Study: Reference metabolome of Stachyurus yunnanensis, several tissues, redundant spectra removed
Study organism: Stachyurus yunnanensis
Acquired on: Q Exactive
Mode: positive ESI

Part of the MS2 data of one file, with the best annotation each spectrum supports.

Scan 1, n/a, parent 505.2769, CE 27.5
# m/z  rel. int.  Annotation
55.0551  1  C4H7+
57.0342  1  C3H5O+
67.0550  5  C5H7+
69.0707  1  C5H9+
71.0494  1  C4H7O+
79.0548  4  C6H7+
81.0341  1  C5H5O+
81.0705  2  C6H9+
83.0499  1  C5H7O+
83.0861  1  C6H11+
85.0290  1  C4H5O2+
91.0547  3  C7H7+
93.0703  3  C7H9+
95.0497  1  C6H7O+
95.0860  1  C7H11+
105.0703  1  C8H9+
107.0862  2  C8H11+
109.1014  1  C8H13+
119.0859  2  C9H11+
129.0703  1  C10H9+
131.0853  1  C10H11+
133.1008  1  C10H13+
135.1172  1  C10H15+
145.1015  1  C11H13+
147.1169  1  C11H15+
157.1017  1  C12H13+
163.1116  1  C11H15O+
171.1168  1  C13H15+
221.1149  4  C11H18NaO3+
251.1253  7  C12H20NaO4+
255.1590  1  C14H23O4+
277.1405  6  C14H22NaO4+
281.1750  1  C16H25O4+
307.1513  4  C15H24NaO5+
487.3046  1
505.2766  100  precursor
Identity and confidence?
Ion C26H42NaO8+, likely [M+Na]+ of C26H42O8; structure open.

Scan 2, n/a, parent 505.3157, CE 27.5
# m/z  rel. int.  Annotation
55.0551  22  C4H7+
57.0343  8  C3H5O+
67.0550  76  C5H7+
69.0706  15  C5H9+
79.0549  100  C6H7+
81.0341  10  C5H5O+
81.0705  55  C6H9+
83.0498  18  C5H7O+
83.0860  8  C6H11+
91.0547  79  C7H7+
93.0704  95  C7H9+
95.0496  34  C6H7O+
95.0860  33  C7H11+
105.0453  7
105.0702  58  C8H9+
107.0495  9  C7H7O+
107.0859  25  C8H11+
109.0650  9  C7H9O+
109.1014  8  C8H13+
117.0702  13  C9H9+
119.0857  34  C9H11+
123.0808  8  C8H11O+
129.0700  25  C10H9+
131.0857  6  C10H11+
133.1012  13  C10H13+
143.0857  12  C11H11+
145.1012  15  C11H13+
147.1167  55  C11H15+
161.0958  6  C11H13O+
161.1324  15  C12H17+
171.1167  41  C13H15+
189.1272  21  C13H17O+
207.1378  50  C13H19O2+
225.1479  7  C13H21O3+
281.1745  67  C16H25O4+
487.3055  65  C29H43O6+ loss of H2O
Best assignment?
The ion is C29H45O7+.

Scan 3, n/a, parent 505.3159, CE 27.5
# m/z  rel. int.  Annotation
55.0551  29  C4H7+
57.0344  9  C3H5O+
65.0394  7  C5H5+
67.0550  75  C5H7+
69.0706  18  C5H9+
79.0549  100  C6H7+
81.0341  13  C5H5O+
81.0705  63  C6H9+
83.0498  17  C5H7O+
83.0862  10  C6H11+
91.0548  93  C7H7+
93.0704  92  C7H9+
95.0496  35  C6H7O+
95.0860  35  C7H11+
97.0651  7  C6H9O+
105.0454  7
105.0702  67  C8H9+
107.0496  8  C7H7O+
107.0859  23  C8H11+
109.0654  8  C7H9O+
109.1014  15  C8H13+
117.0701  12  C9H9+
119.0857  35  C9H11+
123.0805  6  C8H11O+
129.0699  27  C10H9+
133.1012  14  C10H13+
143.0855  13  C11H11+
145.1012  14  C11H13+
147.1168  52  C11H15+
161.1326  20  C12H17+
171.1167  43  C13H15+
189.1274  18  C13H17O+
195.0027  7
207.1379  50  C13H19O2+
281.1746  71  C16H25O4+
487.3047  61  C29H43O6+ loss of H2O
What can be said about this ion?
The ion is C29H45O7+.

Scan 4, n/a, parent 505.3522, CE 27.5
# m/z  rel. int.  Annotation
55.0551  13  C4H7+
57.0344  10  C3H5O+
67.0550  100  C5H7+
69.0706  9  C5H9+
79.0548  25  C6H7+
81.0705  31  C6H9+
83.0861  9  C6H11+
91.0547  35  C7H7+
93.0704  30  C7H9+
95.0860  17  C7H11+
105.0702  34  C8H9+
107.0858  16  C8H11+
109.1015  66  C8H13+
117.0700  9  C9H9+
119.0856  35  C9H11+
121.1013  11  C9H13+
129.0701  7  C10H9+
131.0857  13  C10H11+
133.1011  22  C10H13+
135.1169  9  C10H15+
145.1013  12  C11H13+
147.1167  25  C11H15+
149.1323  7  C11H17+
159.1166  12  C12H15+
161.1324  18  C12H17+
171.1165  9  C13H15+
173.1174  22  C9H17O3+
173.1325  6  C13H17+
175.1479  7  C13H19+
185.1326  7  C14H17+
229.1433  48  C12H21O4+
241.1950  21  C18H25+
259.2056  52  C18H27O+
333.2419  25  C21H33O3+
487.3416  8  C30H47O5+ loss of H2O
505.3517  9  precursor
Identity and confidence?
The ion is C30H49O6+.

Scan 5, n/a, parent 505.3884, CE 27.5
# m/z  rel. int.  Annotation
53.0394  5  C4H5+
55.0551  17  C4H7+
57.0707  45  C4H9+
67.0550  45  C5H7+
69.0706  13  C5H9+
71.0863  31  C5H11+
79.0549  21  C6H7+
81.0341  100  C5H5O+
81.0705  38  C6H9+
83.0861  33  C6H11+
85.1018  18  C6H13+
91.0547  27  C7H7+
93.0704  15  C7H9+
95.0496  28  C6H7O+
95.0860  31  C7H11+
97.1016  8  C7H13+
105.0702  18  C8H9+
107.0494  8  C7H7O+
107.0858  6  C8H11+
109.1014  24  C8H13+
111.0807  7  C7H11O+
119.0857  17  C9H11+
121.1014  6  C9H13+
123.1170  6  C9H15+
129.0699  11  C10H9+
131.0856  11  C10H11+
133.1010  7  C10H13+
147.1167  10  C11H15+
149.0960  4  C10H13O+
157.1014  8  C12H13+
175.1118  8  C12H15O+
193.1223  50  C12H17O2+
239.2366  9  C16H31O+
249.1486  6  C15H21O3+
259.2062  5  C18H27O+
505.3890  71  precursor
Annotation?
The ion is C31H53O5+.

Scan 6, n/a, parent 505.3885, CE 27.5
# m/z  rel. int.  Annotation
55.0188  13  C3H3O+
55.0550  19  C4H7+
57.0706  39  C4H9+
67.0549  47  C5H7+
71.0862  25  C5H11+
73.0171  10
79.0547  16  C6H7+
81.0341  90  C5H5O+
81.0704  35  C6H9+
83.0860  21  C6H11+
91.0548  20  C7H7+
95.0497  26  C6H7O+
95.0860  13  C7H11+
105.0699  15  C8H9+
109.1015  19  C8H13+
115.0541  15  C9H7+
117.1460  12
117.9163  10
119.0857  10  C9H11+
135.1270  11
142.0778  10  C11H10+•
144.0068  9
162.1456  11
193.1224  21  C12H17O2+
198.8319  14
275.0023  14
417.6921  11
505.3882  100  precursor
Which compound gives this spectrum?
The ion is C31H53O5+.

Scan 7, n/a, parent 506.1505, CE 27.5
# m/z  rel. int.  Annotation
53.0394  7  C4H5+
55.0187  3
55.0551  19  C4H7+
57.0342  3
61.0293  2
65.0394  8  C5H5+
67.0551  8  C5H7+
69.0343  40  C4H5O+
81.0341  26  C5H5O+
83.0498  100  C5H7O+
85.0290  17  C4H5O2+
93.0340  19  C6H5O+
97.0289  51  C5H5O2+
99.0445  6  C5H7O2+
108.0447  8
109.0286  23  C6H5O2+
111.0443  64  C6H7O2+
121.0285  26  C7H5O2+
127.0392  31  C6H7O3+
139.0390  96  C7H7O3+
145.0495  15  C6H9O4+
153.0181  10  C7H5O4+
157.0495  53  C7H9O4+
255.0858  15  C12H15O6+
283.0809  17  C13H15O7+
301.0917  46  C13H17O8+
302.1248  3
319.1022  40  C13H19O9+
345.1300  14
349.9059  2
403.9411  3
452.9443  3
Best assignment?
Ion C20H28NO14+, likely [M+NH4]+ of C20H24O14; structure open.

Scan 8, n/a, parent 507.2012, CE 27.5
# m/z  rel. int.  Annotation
89.0390  9  C7H5+
117.0336  18  C8H5O+
137.0596  60  C8H9O2+
145.0284  42  C9H5O2+
149.0594  10  C9H9O2+
151.0390  44  C8H7O3+
177.0545  73  C10H9O3+
179.0697  7  C10H11O3+
245.0953  9
262.0629  11  C17H10O3+•
265.0859  11  C17H13O3+
268.0730  15  C16H12O4+•
273.0903  14  C19H13O2+
277.0855  10  C18H13O3+
283.0961  22  C17H15O4+
289.0492  10
290.0565  12
290.0932  15  C19H14O3+•
297.1112  9
301.0850  8
305.0800  24  C19H13O4+
305.1166  14  C20H17O3+
307.0961  9  C19H15O4+
311.1279  10  C19H19O4+
318.0879  24  C20H14O4+•
321.1123  17  C20H17O4+
325.1071  11  C19H17O5+
333.1117  56  C21H17O4+
337.1055  14
350.1145  8
351.1240  14  C21H19O5+
355.1526  8
365.1379  100  C22H21O5+
383.1485  88  C22H23O6+
465.1906  11  C27H29O7+ loss of C2H2O
489.1901  70  C29H29O7+ loss of H2O
Identity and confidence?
The ion is C29H31O8+.

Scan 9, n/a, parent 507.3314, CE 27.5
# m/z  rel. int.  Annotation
67.0550  33  C5H7+
69.0706  28  C5H9+
79.0549  24  C6H7+
81.0705  47  C6H9+
91.0549  26  C7H7+
93.0704  46  C7H9+
95.0860  39  C7H11+
105.0701  36  C8H9+
107.0860  63  C8H11+
109.1014  100  C8H13+
119.0856  32  C9H11+
121.1013  35  C9H13+
123.0805  21  C8H11O+
131.0855  27  C10H11+
133.1010  45  C10H13+
137.0595  19  C8H9O2+
137.0964  22  C9H13O+
145.1012  26  C11H13+
151.1116  33  C10H15O+
157.1011  18  C12H13+
159.1171  18  C12H15+
161.1329  23  C12H17+
165.0912  28  C10H13O2+
173.0963  32  C12H13O+
187.1117  21  C13H15O+
215.1428  28  C15H19O+
231.1380  20  C15H19O2+
233.1538  24  C15H21O2+
355.2256  20
393.2778  19  C27H37O2+
411.2897  62  C27H39O3+ loss of C2H8O4
413.2693  41  C26H37O4+ loss of C3H10O3
429.2988  62  C27H41O4+ loss of C2H6O3
431.2793  20  C26H39O5+ loss of C3H8O2
453.2995  58  C29H41O4+ loss of 3 H2O
471.3119  36  C29H43O5+ loss of 2 H2O
Identity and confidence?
The ion is C29H47O7+.

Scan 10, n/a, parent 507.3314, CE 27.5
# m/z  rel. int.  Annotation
67.0550  33  C5H7+
69.0706  28  C5H9+
79.0549  24  C6H7+
81.0705  47  C6H9+
91.0549  26  C7H7+
93.0704  46  C7H9+
95.0860  39  C7H11+
105.0701  36  C8H9+
107.0860  63  C8H11+
109.1014  100  C8H13+
119.0856  32  C9H11+
121.1013  35  C9H13+
123.0805  21  C8H11O+
131.0855  27  C10H11+
133.1010  45  C10H13+
137.0595  19  C8H9O2+
137.0964  22  C9H13O+
145.1012  26  C11H13+
151.1116  33  C10H15O+
157.1011  18  C12H13+
159.1171  18  C12H15+
161.1329  23  C12H17+
165.0912  28  C10H13O2+
173.0963  32  C12H13O+
187.1117  21  C13H15O+
215.1428  28  C15H19O+
231.1380  20  C15H19O2+
233.1538  24  C15H21O2+
355.2256  20
393.2778  19  C27H37O2+
411.2897  62  C27H39O3+ loss of C2H8O4
413.2693  41  C26H37O4+ loss of C3H10O3
429.2988  62  C27H41O4+ loss of C2H6O3
431.2793  20  C26H39O5+ loss of C3H8O2
453.2995  58  C29H41O4+ loss of 3 H2O
471.3119  36  C29H43O5+ loss of 2 H2O
Identity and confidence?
The ion is C29H47O7+.

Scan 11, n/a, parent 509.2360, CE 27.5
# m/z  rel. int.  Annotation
55.0550  2
67.0549  4
79.0549  4
81.0342  2
81.0704  4
91.0547  4  C7H7+
93.0704  4  C7H9+
95.0497  2
105.0701  2
107.0858  3
133.1013  2
245.0631  6  C8H14NaO7+
287.0368  8  C9H12NaO9+
289.0526  100  C9H14NaO9+
290.0565  2
465.2452  4  C23H38NaO8+ loss of CO2
491.2193  3
509.2354  29  precursor
Annotation?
Ion C24H38NaO10+, likely [M+Na]+ of C24H38O10; structure open.

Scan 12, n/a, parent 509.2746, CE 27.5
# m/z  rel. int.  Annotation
55.0187  74  C3H3O+
55.0551  71  C4H7+
57.0344  21  C3H5O+
67.0550  85  C5H7+
69.0706  28  C5H9+
79.0549  100  C6H7+
81.0341  44  C5H5O+
81.0705  81  C6H9+
83.0498  55  C5H7O+
83.0862  33  C6H11+
91.0548  74  C7H7+
93.0704  89  C7H9+
95.0496  57  C6H7O+
95.0860  39  C7H11+
97.0652  31  C6H9O+
98.0731  23
105.0702  41  C8H9+
107.0495  29  C7H7O+
107.0859  51  C8H11+
109.0651  26  C7H9O+
109.1015  17  C8H13+
117.0701  26  C9H9+
119.0857  42  C9H11+
121.1013  23  C9H13+
123.0807  32  C8H11O+
125.0960  19  C8H13O+
131.0855  20  C10H11+
133.1012  20  C10H13+
135.1169  38  C10H15+
145.1012  39  C11H13+
158.0572  19
163.1117  71  C11H15O+
209.1172  23  C12H17O3+
337.1646  34  C18H25O6+
365.1956  19  C20H29O6+
509.2746  74  precursor
What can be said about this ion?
The ion is C27H41O9+.

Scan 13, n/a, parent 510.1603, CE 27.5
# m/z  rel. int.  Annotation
65.0394  3
69.0344  5  C4H5O+
81.0340  6  C5H5O+
85.0290  12  C4H5O2+
87.0084  5  C3H3O3+
91.0547  100  C7H7+
92.0581  3
97.0288  8  C5H5O2+
99.0443  2
105.0187  5  C3H5O4+
109.0286  5  C6H5O2+
127.0390  12  C6H7O3+
145.0492  7  C6H9O4+
159.0285  3
167.0337  4
231.0500  2
Best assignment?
Ion C23H28NO12+, likely [M+NH4]+ of C23H24O12; structure open.

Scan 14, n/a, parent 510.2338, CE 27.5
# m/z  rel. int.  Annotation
55.0550  3
57.0343  5  C3H5O+
69.0342  14  C4H5O+
75.0447  5  C3H7O2+
79.0549  16  C6H7+
81.0340  11  C5H5O+
81.0704  5  C6H9+
85.0291  8  C4H5O2+
91.0547  16  C7H7+
93.0704  87  C7H9+
95.0496  6  C6H7O+
95.0861  4  C7H11+
97.0291  8  C5H5O2+
100.1125  3
105.0452  4
105.0702  9  C8H9+
107.0497  3
107.0859  12  C8H11+
109.0286  4
111.0442  4
111.0807  4
119.0858  21  C9H11+
121.0647  3
121.1014  100  C9H13+
122.1048  3
123.0805  4
127.0390  5  C6H7O3+
131.0856  7  C10H11+
139.1115  2
145.0490  3
147.0440  8  C9H7O2+
149.0960  32  C10H13O+
167.1067  25  C10H15O2+
293.1380  12  C16H21O5+
311.1483  21  C16H23O6+
510.2389  4  precursor
Best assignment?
Ion C25H36NO10+, likely [M+NH4]+ of C25H32O10; structure open.

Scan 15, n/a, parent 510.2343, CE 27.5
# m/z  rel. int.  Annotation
69.8856  14
69.8892  5
81.0703  6  C6H9+
91.0547  12  C7H7+
93.0701  5  C7H9+
95.0497  5  C6H7O+
107.0858  5  C8H11+
109.0652  5  C7H9O+
119.0495  5  C8H7O+
121.1011  7  C9H13+
129.0698  8  C10H9+
131.0858  9  C10H11+
137.0594  30  C8H9O2+
138.0630  11
151.0755  14  C9H11O2+
152.0784  6
153.0183  5  C7H5O4+
157.0650  6  C11H9O+
159.0799  9  C11H11O+
161.0597  17  C10H9O2+
161.0957  6  C11H13O+
162.0632  8
163.0746  6  C10H11O2+
174.0676  14  C11H10O2+•
175.0757  7  C11H11O2+
189.0906  35  C12H13O2+
190.0949  9
207.1013  10  C12H15O3+
208.1054  7
219.1013  100  C13H15O3+
297.1112  7
312.1325  6
330.2133  10
355.1019  5  C16H19O9+
356.1559  5  C13H26NO10+
510.2300  6  precursor
Best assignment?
Ion C25H36NO10+, likely [M+NH4]+ of C25H32O10; structure open.
Ranked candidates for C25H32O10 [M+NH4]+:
Schizandriside, COc1cc(C2c3cc(O)c(OC)cc3CC(CO)C2COC2OCC(O)C(O)C2O)ccc1O (0.14)
Isolariciresinol 9'-O-arabinofuranoside, COc1cc(C2c3cc(O)c(OC)cc3CC(CO)C2COC2OC(CO)C(O)C2O)ccc1O (0.10)
COc1cc(C2c3cc(O)c(OC)cc3CC(OC)C2COC2OCC(O)C(O)C2O)ccc1O (in silico) (0.05)
COc1cc(C2c3cc(O)c(OC)cc3CC(COC3OCC(O)C(O)C3O)C2CO)ccc1O (0.03)
not listed (0.68)

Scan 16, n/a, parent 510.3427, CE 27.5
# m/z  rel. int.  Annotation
55.0550  14  C4H7+
67.0550  45  C5H7+
69.0706  12  C5H9+
69.9172  13
79.0549  51  C6H7+
81.0340  6  C5H5O+
81.0705  45  C6H9+
83.0496  10  C5H7O+
83.0862  14  C6H11+
89.0603  6
91.0549  31  C7H7+
93.0704  65  C7H9+
95.0496  17  C6H7O+
95.0860  18  C7H11+
97.0653  6  C6H9O+
105.0703  29  C8H9+
107.0495  5  C7H7O+
107.0859  20  C8H11+
109.0650  5  C7H9O+
117.0699  9  C9H9+
119.0856  16  C9H11+
121.1015  8  C9H13+
129.0704  5  C10H9+
131.0859  6  C10H11+
133.1011  7  C10H13+
143.0860  5  C11H11+
147.1165  18  C11H15+
149.1326  14  C11H17+
161.1327  5  C12H17+
171.1168  13  C13H15+
189.1276  6  C13H17O+
195.1389  5  C12H19O2+
207.1385  20  C13H19O2+
269.1739  41
281.1738  33
475.3054  100  C28H43O6+ loss of H2O + NH3
Identity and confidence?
Ion C28H48NO7+, likely [M+NH4]+ of C28H44O7; structure open.

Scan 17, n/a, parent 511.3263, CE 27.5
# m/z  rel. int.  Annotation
57.0707  21
79.0549  8  C6H7+
81.0704  12  C6H9+
83.0861  8  C6H11+
91.0547  6  C7H7+
93.0703  11  C7H9+
95.0859  7  C7H11+
105.0702  7  C8H9+
107.0860  11  C8H11+
109.0649  7
109.1016  5  C8H13+
111.0805  9  C7H11O+
119.0854  7  C9H11+
121.1015  8
123.0805  15  C8H11O+
127.0754  29  C7H11O2+
131.0858  8  C10H11+
133.1012  6
137.0959  5  C9H13O+
145.1012  13  C11H13+
155.1068  9  C9H15O2+
159.1168  6  C12H15+
173.0965  10  C12H13O+
177.1272  35
209.1532  6  C13H21O2+
231.1383  5  C15H19O2+
249.1490  6  C15H21O3+
301.1793  5
303.1954  6  C19H27O3+
339.1948  5
357.2054  6
371.2215  63
399.2515  5
439.2853  17  C28H39O4+ loss of H8O4
457.2946  100  C28H41O5+ loss of 3 H2O
458.2970  5
What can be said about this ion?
[M+H]+ of C28H46O8; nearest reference C(C)(O)(CO)C(C)CC(O)C(C)(O)C1CCC2(O)C3=CC(=O)C4CC(O)C(O)CC4(C)C3CCC12C, or a close isomer. Could also be CC(CC(O)C(C)(O)C1CCC2(O)C3=C(CCC12C)C1(C)CC(O)C(O)CC1C(=O)C3)C(C)(O)CO. (Lipids and lipid-like molecules / Steroids and steroid derivatives)

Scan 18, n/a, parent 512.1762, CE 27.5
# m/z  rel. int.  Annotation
53.0395  4  C4H5+
55.0550  5  C4H7+
57.0344  4
69.0343  9  C4H5O+
69.0707  4
71.0497  5  C4H7O+
79.0185  4
79.0550  9  C6H7+
81.0342  16  C5H5O+
81.0704  13  C6H9+
85.0290  41  C4H5O2+
91.0549  12  C7H7+
93.0703  55  C7H9+
95.0497  7  C6H7O+
95.0862  12  C7H11+
97.0289  22  C5H5O2+
103.0545  18  C8H7+
105.0703  6  C8H9+
107.0859  55  C8H11+
109.0289  9  C6H5O2+
109.0652  5  C7H9O+
125.0233  4
127.0394  14  C6H7O3+
131.0492  60  C9H7O+
135.1168  54  C10H15+
143.0336  4
145.0495  18  C6H9O4+
153.0182  100  C7H5O4+
153.1276  10  C10H17O+
163.0603  6  C6H11O5+
163.0755  23  C10H11O2+
171.0286  12  C7H7O5+
241.0859  6  C15H13O3+
297.0596  12
315.0696  6
512.1838  4
Annotation?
Ion C23H30NO12+, likely [M+NH4]+ of C23H26O12; structure open.
Ranked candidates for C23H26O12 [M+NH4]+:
pimentol, C=CCc1cc(OC)c(O)c(OC2OC(COC(=O)c3cc(O)c(O)c(O)c3)C(O)C(O)C2O)c1 (0.32)
COC(=O)CCc1ccc(OC2OC(COC(=O)c3cc(O)c(O)c(O)c3)C(O)C(O)C2O)cc1 (0.14)
CC(=O)CCOc1ccc(OC2OC(COC(=O)c3cc(O)c(O)c(O)c3)C(O)C(O)C2O)cc1 (0.09)
not listed (0.45)
